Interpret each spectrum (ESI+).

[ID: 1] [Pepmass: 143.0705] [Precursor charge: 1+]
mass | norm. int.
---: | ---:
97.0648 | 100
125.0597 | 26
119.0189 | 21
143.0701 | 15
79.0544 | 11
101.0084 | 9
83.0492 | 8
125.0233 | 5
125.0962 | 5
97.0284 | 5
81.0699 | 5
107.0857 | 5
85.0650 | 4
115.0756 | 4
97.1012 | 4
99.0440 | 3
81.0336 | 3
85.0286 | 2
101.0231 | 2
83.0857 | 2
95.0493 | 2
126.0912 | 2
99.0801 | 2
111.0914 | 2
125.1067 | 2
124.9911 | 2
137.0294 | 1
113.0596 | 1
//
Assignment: The ion is C7H11O3+. RT = 27 s.
Annotated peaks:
- 79.0544 C6H7+
- 81.0699 C6H9+
- 83.0492 C5H7O+
- 85.0650 C5H9O+
- 97.0284 C5H5O2+
- 97.0648 C6H9O+
- 115.0756 C6H11O2+
- 125.0597 C7H9O2+
- 143.0701 precursor

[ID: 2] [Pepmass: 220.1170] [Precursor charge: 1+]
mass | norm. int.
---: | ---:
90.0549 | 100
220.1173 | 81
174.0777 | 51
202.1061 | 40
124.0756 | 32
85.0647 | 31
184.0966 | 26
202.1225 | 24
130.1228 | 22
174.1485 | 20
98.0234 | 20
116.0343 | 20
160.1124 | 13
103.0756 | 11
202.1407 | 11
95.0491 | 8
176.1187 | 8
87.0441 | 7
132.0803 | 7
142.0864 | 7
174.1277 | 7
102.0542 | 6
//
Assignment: The ion is C9H18NO5+. RT = 32 s.
Annotated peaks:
- 85.0647 C5H9O+
- 87.0441 C4H7O2+
- 90.0549 C3H8NO2+
- 95.0491 C6H7O+
- 98.0234 C4H4NO2+
- 102.0542 C4H8NO2+
- 103.0756 C5H11O2+
- 116.0343 C4H6NO3+
- 124.0756 C7H10NO+
- 130.1228 C7H16NO+
- 142.0864 C7H12NO2+
- 184.0966 C9H14NO3+
- 220.1173 precursor
Possible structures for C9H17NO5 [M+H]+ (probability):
- pantothenic acid, CC(C)(CO)C(O)C(=O)NCCC(=O)O, p=0.43
- something else, p=0.57

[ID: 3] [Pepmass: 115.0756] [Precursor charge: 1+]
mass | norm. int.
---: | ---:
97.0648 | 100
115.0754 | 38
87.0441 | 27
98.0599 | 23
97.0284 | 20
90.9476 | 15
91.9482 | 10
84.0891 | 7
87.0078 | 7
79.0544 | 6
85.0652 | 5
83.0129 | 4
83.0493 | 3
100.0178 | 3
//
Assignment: Likely formula C6H10O2 ([M+H]+, ion C6H11O2+). RT = 34 s.
Annotated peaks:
- 79.0544 C6H7+
- 85.0652 C5H9O+
- 87.0441 C4H7O2+
- 97.0648 C6H9O+
- 115.0754 precursor
Possible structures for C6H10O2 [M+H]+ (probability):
- 3-hexenoic acid, CCC=CCC(=O)O, p=0.07
- Adipaldehyde, O=CCCCCC=O, p=0.06
- 4-methyl-2-oxopentanal, CC(C)CC(=O)C=O, p=0.05
- 2,3-hexanedione, CCCC(=O)C(C)=O, p=0.05
- Hexane-2,5-dione, CC(=O)CCC(C)=O, p=0.04
- something else, p=0.73

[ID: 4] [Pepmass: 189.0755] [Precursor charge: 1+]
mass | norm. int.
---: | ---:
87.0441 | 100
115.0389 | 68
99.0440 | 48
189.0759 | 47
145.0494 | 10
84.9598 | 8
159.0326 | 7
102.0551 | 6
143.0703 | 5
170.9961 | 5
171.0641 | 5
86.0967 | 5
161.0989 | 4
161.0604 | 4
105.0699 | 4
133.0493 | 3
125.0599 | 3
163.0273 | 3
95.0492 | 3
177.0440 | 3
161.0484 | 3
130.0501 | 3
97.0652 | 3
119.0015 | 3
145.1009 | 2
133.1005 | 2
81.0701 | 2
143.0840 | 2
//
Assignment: The ion is C8H13O5+. RT = 30 s.
Annotated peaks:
- 87.0441 C4H7O2+
- 99.0440 C5H7O2+
- 115.0389 C5H7O3+
- 143.0703 C7H11O3+
- 145.0494 C6H9O4+
- 189.0759 precursor

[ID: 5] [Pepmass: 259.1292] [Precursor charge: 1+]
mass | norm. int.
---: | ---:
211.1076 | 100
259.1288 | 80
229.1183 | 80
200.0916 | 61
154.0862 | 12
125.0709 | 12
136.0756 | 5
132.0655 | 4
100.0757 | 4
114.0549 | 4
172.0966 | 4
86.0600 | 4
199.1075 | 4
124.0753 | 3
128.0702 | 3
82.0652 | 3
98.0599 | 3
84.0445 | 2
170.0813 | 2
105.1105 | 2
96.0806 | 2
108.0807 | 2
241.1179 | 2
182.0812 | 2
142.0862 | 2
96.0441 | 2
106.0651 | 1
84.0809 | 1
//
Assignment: Tentative composition C11H19N2O5+. RT = 24 s.
Annotated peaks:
- 100.0757 C5H10NO+
- 114.0549 C5H8NO2+
- 125.0709 C6H9N2O+
- 132.0655 C5H10NO3+
- 136.0756 C8H10NO+
- 154.0862 C8H12NO2+
- 200.0916 C9H14NO4+
- 211.1076 C10H15N2O3+
- 229.1183 C10H17N2O4+
- 259.1288 precursor

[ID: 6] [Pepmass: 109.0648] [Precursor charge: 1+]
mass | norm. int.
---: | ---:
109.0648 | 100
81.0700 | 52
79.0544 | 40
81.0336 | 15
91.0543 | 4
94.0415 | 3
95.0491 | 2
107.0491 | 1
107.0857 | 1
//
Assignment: The ion is C7H9O+. RT = 39 s.
Annotated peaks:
- 79.0544 C6H7+
- 81.0336 C5H5O+
- 81.0700 C6H9+
- 91.0543 C7H7+
- 95.0491 C6H7O+
- 109.0648 precursor

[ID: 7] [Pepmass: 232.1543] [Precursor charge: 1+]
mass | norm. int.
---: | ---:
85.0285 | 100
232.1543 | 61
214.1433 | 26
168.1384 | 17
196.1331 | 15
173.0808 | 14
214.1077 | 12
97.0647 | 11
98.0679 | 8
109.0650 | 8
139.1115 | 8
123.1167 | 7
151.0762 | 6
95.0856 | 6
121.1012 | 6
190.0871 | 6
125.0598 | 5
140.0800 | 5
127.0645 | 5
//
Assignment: The ion is C11H22NO4+. RT = 39 s.
Annotated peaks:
- 85.0285 C4H5O2+
- 95.0856 C7H11+
- 97.0647 C6H9O+
- 109.0650 C7H9O+
- 123.1167 C9H15+
- 125.0598 C7H9O2+
- 139.1115 C9H15O+
- 151.0762 C9H11O2+
- 168.1384 C10H18NO+
- 173.0808 C8H13O4+
- 196.1331 C11H18NO2+
- 214.1433 C11H20NO3+
- 232.1543 precursor

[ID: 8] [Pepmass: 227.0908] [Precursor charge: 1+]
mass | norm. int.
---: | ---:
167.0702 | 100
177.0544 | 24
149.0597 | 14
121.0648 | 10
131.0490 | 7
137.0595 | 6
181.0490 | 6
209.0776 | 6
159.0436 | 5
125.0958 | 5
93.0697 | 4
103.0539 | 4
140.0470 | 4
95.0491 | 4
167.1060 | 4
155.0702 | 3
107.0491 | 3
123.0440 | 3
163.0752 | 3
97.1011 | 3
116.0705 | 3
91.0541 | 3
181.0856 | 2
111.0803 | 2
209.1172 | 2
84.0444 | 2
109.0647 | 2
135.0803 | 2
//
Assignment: Likely formula C11H14O5 ([M+H]+, ion C11H15O5+). RT = 30 s.
Annotated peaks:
- 93.0697 C7H9+
- 103.0539 C8H7+
- 121.0648 C8H9O+
- 131.0490 C9H7O+
- 137.0595 C8H9O2+
- 149.0597 C9H9O2+
- 159.0436 C10H7O2+
- 167.0702 C9H11O3+
- 177.0544 C10H9O3+
- 181.0490 C9H9O4+

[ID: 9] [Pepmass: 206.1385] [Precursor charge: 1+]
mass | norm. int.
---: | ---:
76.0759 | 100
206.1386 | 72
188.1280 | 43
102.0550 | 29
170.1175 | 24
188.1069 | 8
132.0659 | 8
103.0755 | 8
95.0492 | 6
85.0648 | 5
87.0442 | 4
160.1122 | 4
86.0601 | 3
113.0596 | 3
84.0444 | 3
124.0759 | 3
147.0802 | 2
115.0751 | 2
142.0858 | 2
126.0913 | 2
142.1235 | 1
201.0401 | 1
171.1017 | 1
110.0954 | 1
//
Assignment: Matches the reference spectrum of Dexpanthenol. Formula C9H19NO4, ion [M+H]+, structure C(=O)(NCCCO)C(O)C(C)(C)CO. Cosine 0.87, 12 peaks. RT = 32 s.
Annotated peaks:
- 76.0759 C3H10NO+
- 84.0444 C4H6NO+
- 85.0648 C5H9O+
- 86.0601 C4H8NO+
- 95.0492 C6H7O+
- 102.0550 C4H8NO2+ (piece *C(=O)NCCCO)
- 103.0755 C5H11O2+ (piece *C(O)C(C)(C)CO)
- 113.0596 C6H9O2+
- 124.0759 C7H10NO+
- 142.1235 C8H16NO+
- 170.1175 C9H16NO2+
- 188.1280 C9H18NO3+
- 206.1386 precursor

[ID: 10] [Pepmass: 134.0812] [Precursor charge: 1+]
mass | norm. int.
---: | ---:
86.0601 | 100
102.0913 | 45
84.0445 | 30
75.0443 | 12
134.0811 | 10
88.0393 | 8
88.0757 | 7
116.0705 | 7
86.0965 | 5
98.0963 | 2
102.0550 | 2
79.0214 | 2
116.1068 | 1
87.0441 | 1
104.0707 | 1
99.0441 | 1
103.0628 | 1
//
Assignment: Likely formula C5H11NO3 ([M+H]+, ion C5H12NO3+). RT = 21 s.
Annotated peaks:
- 75.0443 C3H7O2+
- 84.0445 C4H6NO+
- 86.0601 C4H8NO+
- 88.0393 C3H6NO2+
- 88.0757 C4H10NO+
- 116.0705 C5H10NO2+
- 134.0811 precursor

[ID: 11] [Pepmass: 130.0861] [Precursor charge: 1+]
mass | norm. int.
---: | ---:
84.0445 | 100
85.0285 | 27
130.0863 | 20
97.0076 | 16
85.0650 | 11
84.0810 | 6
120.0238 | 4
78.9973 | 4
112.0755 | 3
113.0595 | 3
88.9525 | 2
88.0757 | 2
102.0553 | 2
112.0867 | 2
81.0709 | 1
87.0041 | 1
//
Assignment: The ion is C6H12NO2+. RT = 40 s.
Annotated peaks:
- 84.0445 C4H6NO+
- 84.0810 C5H10N+
- 85.0285 C4H5O2+
- 85.0650 C5H9O+
- 130.0863 precursor

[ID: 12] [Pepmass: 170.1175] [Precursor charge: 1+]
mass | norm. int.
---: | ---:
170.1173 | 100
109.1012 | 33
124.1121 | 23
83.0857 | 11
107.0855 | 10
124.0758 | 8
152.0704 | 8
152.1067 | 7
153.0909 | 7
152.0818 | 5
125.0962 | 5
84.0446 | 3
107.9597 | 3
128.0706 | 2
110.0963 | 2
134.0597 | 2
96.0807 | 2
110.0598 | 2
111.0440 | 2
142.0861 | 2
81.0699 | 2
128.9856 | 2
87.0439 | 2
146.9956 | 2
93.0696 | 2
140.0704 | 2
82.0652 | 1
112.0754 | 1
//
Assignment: Likely formula C9H15NO2 ([M+H]+, ion C9H16NO2+). RT = 27 s.
Annotated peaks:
- 81.0699 C6H9+
- 82.0652 C5H8N+
- 83.0857 C6H11+
- 84.0446 C4H6NO+
- 87.0439 C4H7O2+
- 93.0696 C7H9+
- 96.0807 C6H10N+
- 107.0855 C8H11+
- 109.1012 C8H13+
- 110.0598 C6H8NO+
- 110.0963 C7H12N+
- 111.0440 C6H7O2+
- 124.0758 C7H10NO+
- 124.1121 C8H14N+
- 128.0706 C6H10NO2+
- 140.0704 C7H10NO2+
- 142.0861 C7H12NO2+
- 152.1067 C9H14NO+
- 153.0909 C9H13O2+
- 170.1173 precursor

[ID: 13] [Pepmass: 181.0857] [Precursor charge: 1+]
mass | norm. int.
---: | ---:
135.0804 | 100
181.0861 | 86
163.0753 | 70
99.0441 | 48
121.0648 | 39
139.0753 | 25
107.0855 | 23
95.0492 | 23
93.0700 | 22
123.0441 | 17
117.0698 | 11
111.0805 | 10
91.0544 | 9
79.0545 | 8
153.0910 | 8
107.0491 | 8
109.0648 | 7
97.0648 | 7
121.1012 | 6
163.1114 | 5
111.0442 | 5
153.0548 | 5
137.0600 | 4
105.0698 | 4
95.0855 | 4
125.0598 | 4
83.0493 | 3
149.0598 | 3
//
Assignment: Level 3: related to the [M+H-H2O]+ ion of 3,4-dihydroxyphenylglycol, OCC(O)c1ccc(O)c(O)c1, with +C2H4 (+28.0313 Da). That gives C10H13O3+. Treat the relationship as a lead only. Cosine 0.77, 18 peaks. RT = 39 s.
Annotated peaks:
- 79.0545 C6H7+
- 83.0493 C5H7O+
- 93.0700 C7H9+
- 95.0492 C6H7O+
- 97.0648 C6H9O+
- 107.0491 C7H7O+
- 107.0855 C8H11+
- 111.0442 C6H7O2+
- 111.0805 C7H11O+
- 121.0648 C8H9O+
- 123.0441 C7H7O2+
- 125.0598 C7H9O2+
- 137.0600 C8H9O2+
- 139.0753 C8H11O2+
- 153.0548 C8H9O3+
- 153.0910 C9H13O2+
- 163.0753 C10H11O2+
- 181.0861 precursor

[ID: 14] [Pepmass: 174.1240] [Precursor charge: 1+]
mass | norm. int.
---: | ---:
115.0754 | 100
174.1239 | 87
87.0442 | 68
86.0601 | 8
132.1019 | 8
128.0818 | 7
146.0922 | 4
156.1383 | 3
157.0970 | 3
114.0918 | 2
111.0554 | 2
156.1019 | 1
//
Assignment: Likely formula C7H15N3O2 ([M+H]+, ion C7H16N3O2+). Class: Carboxylic acids and derivatives. RT = 38 s.
Annotated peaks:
- 86.0601 C4H8NO+
- 87.0442 C4H7O2+
- 115.0754 C6H11O2+
- 128.0818 C5H10N3O+
- 132.1019 C6H14NO2+
- 174.1239 precursor
Possible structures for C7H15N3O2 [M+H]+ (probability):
- ethyl 4-(diaminomethylideneamino)butanoate, CCOC(=O)CCCNC(=N)N (in silico), p=0.17
- something else, p=0.83

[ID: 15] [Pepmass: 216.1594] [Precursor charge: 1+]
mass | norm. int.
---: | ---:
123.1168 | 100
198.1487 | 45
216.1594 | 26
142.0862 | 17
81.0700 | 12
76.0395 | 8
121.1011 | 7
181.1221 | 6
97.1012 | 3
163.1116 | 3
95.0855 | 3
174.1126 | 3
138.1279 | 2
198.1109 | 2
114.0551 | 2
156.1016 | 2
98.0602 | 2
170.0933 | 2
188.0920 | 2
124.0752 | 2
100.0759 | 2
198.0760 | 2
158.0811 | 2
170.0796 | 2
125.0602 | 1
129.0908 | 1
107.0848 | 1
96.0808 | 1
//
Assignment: Likely formula C11H21NO3 ([M+H]+, ion C11H22NO3+). RT = 40 s.
Annotated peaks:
- 76.0395 C2H6NO2+
- 81.0700 C6H9+
- 123.1168 C9H15+
- 142.0862 C7H12NO2+
- 181.1221 C11H17O2+
- 198.1487 C11H20NO2+
- 216.1594 precursor

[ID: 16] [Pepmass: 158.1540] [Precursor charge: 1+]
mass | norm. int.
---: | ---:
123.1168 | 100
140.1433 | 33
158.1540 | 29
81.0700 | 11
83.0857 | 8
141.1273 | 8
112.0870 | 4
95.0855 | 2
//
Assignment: Likely formula C9H19NO ([M+H]+, ion C9H20NO+). RT = 36 s.
Annotated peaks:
- 81.0700 C6H9+
- 83.0857 C6H11+
- 123.1168 C9H15+
- 140.1433 C9H18N+
- 141.1273 C9H17O+
- 158.1540 precursor
Possible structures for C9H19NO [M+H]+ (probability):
- 9-aminononan-2-one, CC(=O)CCCCCCCN, p=0.14
- 3-amino-3,5,5-trimethylcyclohexan-1-ol, CC1(C)CC(O)CC(C)(N)C1, p=0.09
- 2,2,6,6-Tetramethyl-4-piperidinol, CC1(C)CC(O)CC(C)(C)N1, p=0.04
- something else, p=0.73

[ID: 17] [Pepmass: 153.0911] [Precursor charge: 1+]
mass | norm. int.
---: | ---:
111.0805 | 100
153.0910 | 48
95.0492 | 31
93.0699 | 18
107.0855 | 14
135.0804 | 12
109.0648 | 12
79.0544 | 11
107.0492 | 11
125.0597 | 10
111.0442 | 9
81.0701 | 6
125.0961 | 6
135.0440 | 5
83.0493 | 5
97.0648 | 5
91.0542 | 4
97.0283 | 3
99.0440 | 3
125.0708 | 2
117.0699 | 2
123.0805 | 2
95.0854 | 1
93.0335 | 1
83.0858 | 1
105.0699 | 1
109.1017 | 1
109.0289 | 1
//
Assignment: The ion is C9H13O2+. RT = 35 s.
Annotated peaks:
- 79.0544 C6H7+
- 81.0701 C6H9+
- 83.0493 C5H7O+
- 91.0542 C7H7+
- 93.0699 C7H9+
- 95.0492 C6H7O+
- 97.0648 C6H9O+
- 107.0492 C7H7O+
- 107.0855 C8H11+
- 109.0648 C7H9O+
- 111.0442 C6H7O2+
- 111.0805 C7H11O+
- 125.0597 C7H9O2+
- 153.0910 precursor

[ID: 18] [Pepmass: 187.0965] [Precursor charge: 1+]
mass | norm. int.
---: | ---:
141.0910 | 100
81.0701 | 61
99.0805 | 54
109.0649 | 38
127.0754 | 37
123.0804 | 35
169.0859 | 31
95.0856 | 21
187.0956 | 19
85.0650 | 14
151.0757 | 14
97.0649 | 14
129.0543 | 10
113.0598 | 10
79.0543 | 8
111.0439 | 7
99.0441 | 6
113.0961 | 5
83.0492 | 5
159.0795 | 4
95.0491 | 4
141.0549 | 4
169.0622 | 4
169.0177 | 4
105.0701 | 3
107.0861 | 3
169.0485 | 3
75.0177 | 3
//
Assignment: Likely formula C9H14O4 ([M+H]+, ion C9H15O4+). RT = 41 s.
Annotated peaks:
- 79.0543 C6H7+
- 81.0701 C6H9+
- 83.0492 C5H7O+
- 85.0650 C5H9O+
- 95.0856 C7H11+
- 97.0649 C6H9O+
- 99.0441 C5H7O2+
- 99.0805 C6H11O+
- 109.0649 C7H9O+
- 111.0439 C6H7O2+
- 113.0598 C6H9O2+
- 113.0961 C7H13O+
- 123.0804 C8H11O+
- 127.0754 C7H11O2+
- 129.0543 C6H9O3+
- 141.0910 C8H13O2+
- 151.0757 C9H11O2+
- 169.0859 C9H13O3+
- 187.0956 precursor

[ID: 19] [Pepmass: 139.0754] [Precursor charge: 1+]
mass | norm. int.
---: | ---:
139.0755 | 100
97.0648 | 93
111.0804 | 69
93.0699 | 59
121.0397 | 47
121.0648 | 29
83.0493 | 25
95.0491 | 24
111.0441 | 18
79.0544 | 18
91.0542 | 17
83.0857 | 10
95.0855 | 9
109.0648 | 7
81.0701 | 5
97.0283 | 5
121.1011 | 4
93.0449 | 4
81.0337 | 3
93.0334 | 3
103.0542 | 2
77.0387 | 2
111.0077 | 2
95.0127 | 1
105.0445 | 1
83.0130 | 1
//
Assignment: The ion is C8H11O2+. RT = 29 s.
Annotated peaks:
- 79.0544 C6H7+
- 81.0701 C6H9+
- 83.0493 C5H7O+
- 83.0857 C6H11+
- 91.0542 C7H7+
- 93.0699 C7H9+
- 95.0491 C6H7O+
- 95.0855 C7H11+
- 97.0283 C5H5O2+
- 97.0648 C6H9O+
- 109.0648 C7H9O+
- 111.0441 C6H7O2+
- 111.0804 C7H11O+
- 121.0648 C8H9O+
- 139.0755 precursor

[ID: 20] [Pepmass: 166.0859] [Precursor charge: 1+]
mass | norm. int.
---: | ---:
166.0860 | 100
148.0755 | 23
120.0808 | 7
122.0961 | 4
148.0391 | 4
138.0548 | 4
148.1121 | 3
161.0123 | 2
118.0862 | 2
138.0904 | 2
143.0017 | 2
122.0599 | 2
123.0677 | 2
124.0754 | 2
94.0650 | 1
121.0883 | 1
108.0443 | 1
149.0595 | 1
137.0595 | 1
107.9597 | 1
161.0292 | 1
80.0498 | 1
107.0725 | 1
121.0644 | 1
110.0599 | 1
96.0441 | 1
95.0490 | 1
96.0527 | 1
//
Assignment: The ion is C9H12NO2+. RT = 25 s.
Annotated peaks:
- 94.0650 C6H8N+
- 108.0443 C6H6NO+
- 120.0808 C8H10N+
- 122.0599 C7H8NO+
- 122.0961 C8H12N+
- 124.0754 C7H10NO+
- 138.0548 C7H8NO2+
- 138.0904 C8H12NO+
- 148.0755 C9H10NO+
- 166.0860 precursor

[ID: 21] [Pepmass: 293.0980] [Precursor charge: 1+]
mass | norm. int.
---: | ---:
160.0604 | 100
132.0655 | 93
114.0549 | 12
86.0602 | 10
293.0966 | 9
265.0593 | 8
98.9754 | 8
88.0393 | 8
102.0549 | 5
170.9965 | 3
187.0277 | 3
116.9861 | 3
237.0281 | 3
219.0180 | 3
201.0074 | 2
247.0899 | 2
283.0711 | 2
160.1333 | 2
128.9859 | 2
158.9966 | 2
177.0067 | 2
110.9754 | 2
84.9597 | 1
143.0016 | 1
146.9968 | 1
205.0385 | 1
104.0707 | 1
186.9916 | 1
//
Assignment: EDTA, C10H16N2O8, [M+H]+, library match (level 2). SMILES O=C(O)CN(CCN(CC(=O)O)CC(=O)O)CC(=O)O. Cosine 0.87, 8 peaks. RT = 27 s.
Annotated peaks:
- 86.0602 C4H8NO+
- 88.0393 C3H6NO2+
- 102.0549 C4H8NO2+
- 104.0707 C4H10NO2+
- 114.0549 C5H8NO2+
- 132.0655 C5H10NO3+
- 160.0604 C6H10NO4+ (piece *CCN(CC(=O)O)CC(=O)O)
- 293.0966 precursor

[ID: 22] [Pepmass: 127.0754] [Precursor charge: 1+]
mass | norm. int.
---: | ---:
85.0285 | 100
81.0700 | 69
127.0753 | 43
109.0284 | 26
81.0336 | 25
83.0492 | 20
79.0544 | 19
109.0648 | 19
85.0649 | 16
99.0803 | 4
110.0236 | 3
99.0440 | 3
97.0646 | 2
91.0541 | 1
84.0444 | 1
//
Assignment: The ion is C7H11O2+. RT = 32 s.
Annotated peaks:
- 79.0544 C6H7+
- 81.0336 C5H5O+
- 81.0700 C6H9+
- 83.0492 C5H7O+
- 85.0285 C4H5O2+
- 85.0649 C5H9O+
- 99.0803 C6H11O+
- 109.0648 C7H9O+
- 127.0753 precursor

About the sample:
Species named by the depositors: Homo sapiens
MS platform: Q Exactive
Sample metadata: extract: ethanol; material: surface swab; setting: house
Project: Homechem LCMS data
